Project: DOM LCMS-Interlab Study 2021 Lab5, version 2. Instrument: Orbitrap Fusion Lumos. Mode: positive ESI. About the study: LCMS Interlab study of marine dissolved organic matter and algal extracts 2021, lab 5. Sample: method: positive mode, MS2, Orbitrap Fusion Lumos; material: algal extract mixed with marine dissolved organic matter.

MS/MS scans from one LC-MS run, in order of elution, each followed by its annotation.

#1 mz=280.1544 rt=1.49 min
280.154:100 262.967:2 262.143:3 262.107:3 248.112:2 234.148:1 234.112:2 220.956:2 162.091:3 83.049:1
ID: Main product ions: 262.143 C15H20NO3+, 234.148 C14H20NO2+, 234.112 C13H16NO3+, 162.091 C10H12NO+, 83.049 C5H7O+. Ion formula C15H22NO4+; adduct and structure open. Confidence 0.98.

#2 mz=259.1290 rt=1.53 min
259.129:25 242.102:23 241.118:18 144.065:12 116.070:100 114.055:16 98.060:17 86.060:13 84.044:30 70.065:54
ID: Peaks explained: 242.102 C11H16NO5+, 116.070 C5H10NO2+, 84.044 C4H6NO+, 70.065 C4H8N+. C11H19N2O5+; most likely C11H18N2O5 as [M+H]+. No structure assigned. Likely class: Carboxylic acids and derivatives. Confidence 0.97.

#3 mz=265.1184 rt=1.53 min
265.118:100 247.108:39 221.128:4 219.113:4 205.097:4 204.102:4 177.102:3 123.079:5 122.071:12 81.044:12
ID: Peaks explained: 247.108 C13H15N2O3+, 221.128 C12H17N2O2+, 219.113 C12H15N2O2+, 205.097 C11H13N2O2+, 204.102 C12H14NO2+, 81.044 C4H5N2+. Ion formula C13H17N2O4+; adduct and structure open. Confidence 1.00.

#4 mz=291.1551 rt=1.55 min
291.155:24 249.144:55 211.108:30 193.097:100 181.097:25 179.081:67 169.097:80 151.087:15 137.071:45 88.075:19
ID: C12H23N2O6+; most likely C12H22N2O6 as [M+H]+. No structure assigned. Confidence 0.95.

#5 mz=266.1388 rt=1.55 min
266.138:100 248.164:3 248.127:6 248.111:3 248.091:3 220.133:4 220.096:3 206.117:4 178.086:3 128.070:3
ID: Assigned ions: 248.127 C14H18NO3+, 220.133 C13H18NO2+, 206.117 C12H16NO2+. Ion formula C14H20NO4+; adduct and structure open. Confidence 0.99.

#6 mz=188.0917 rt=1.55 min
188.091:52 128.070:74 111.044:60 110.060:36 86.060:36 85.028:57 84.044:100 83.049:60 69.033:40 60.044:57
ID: Ion formula C8H14NO4+; adduct and structure open. Likely class: Organooxygen compounds. May be an in-source fragment. Confidence 1.00.

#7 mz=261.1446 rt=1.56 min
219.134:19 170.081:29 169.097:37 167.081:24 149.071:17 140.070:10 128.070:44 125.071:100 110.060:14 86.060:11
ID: Peaks explained: 170.081 C8H12NO3+, 169.097 C8H13N2O2+, 128.070 C6H10NO2+, 125.071 C6H9N2O+. C11H21N2O5+; most likely C11H20N2O5 as [M+H]+. No structure assigned. Confidence 0.95.

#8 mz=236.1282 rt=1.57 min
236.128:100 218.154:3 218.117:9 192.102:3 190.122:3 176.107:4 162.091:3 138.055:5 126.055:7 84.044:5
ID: Main product ions: 218.117 C13H16NO2+, 138.055 C7H8NO2+, 126.055 C6H8NO2+, 84.044 C4H6NO+. Ion formula C13H18NO3+; adduct and structure open. Confidence 0.99.

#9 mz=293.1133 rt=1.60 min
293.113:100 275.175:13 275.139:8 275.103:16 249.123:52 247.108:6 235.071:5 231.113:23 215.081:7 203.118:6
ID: Assigned ions: 275.103 C14H15N2O4+, 249.123 C13H17N2O3+, 231.113 C13H15N2O2+. Ion formula C14H17N2O5+; adduct and structure open. Confidence 1.00.

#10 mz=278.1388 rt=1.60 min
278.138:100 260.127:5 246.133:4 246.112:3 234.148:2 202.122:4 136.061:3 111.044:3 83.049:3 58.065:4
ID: Fragments: 260.127 C15H18NO3+, 246.112 C14H16NO3+, 202.122 C13H16NO+, 111.044 C6H7O2+, 83.049 C5H7O+, 58.065 C3H8N+. Ion formula C15H20NO4+; adduct and structure open. Confidence 0.99.

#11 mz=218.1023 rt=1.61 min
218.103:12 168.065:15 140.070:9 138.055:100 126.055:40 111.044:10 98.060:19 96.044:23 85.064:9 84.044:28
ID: Fragment formulas: 138.055 C7H8NO2+, 126.055 C6H8NO2+, 96.044 C5H6NO+, 84.044 C4H6NO+. Ion formula C9H16NO5+; adduct and structure open. Confidence 1.00.

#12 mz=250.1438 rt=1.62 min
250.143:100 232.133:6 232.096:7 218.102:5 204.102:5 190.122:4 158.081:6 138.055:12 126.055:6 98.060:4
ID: Ion formula C14H20NO3+; adduct and structure open. Confidence 1.00.
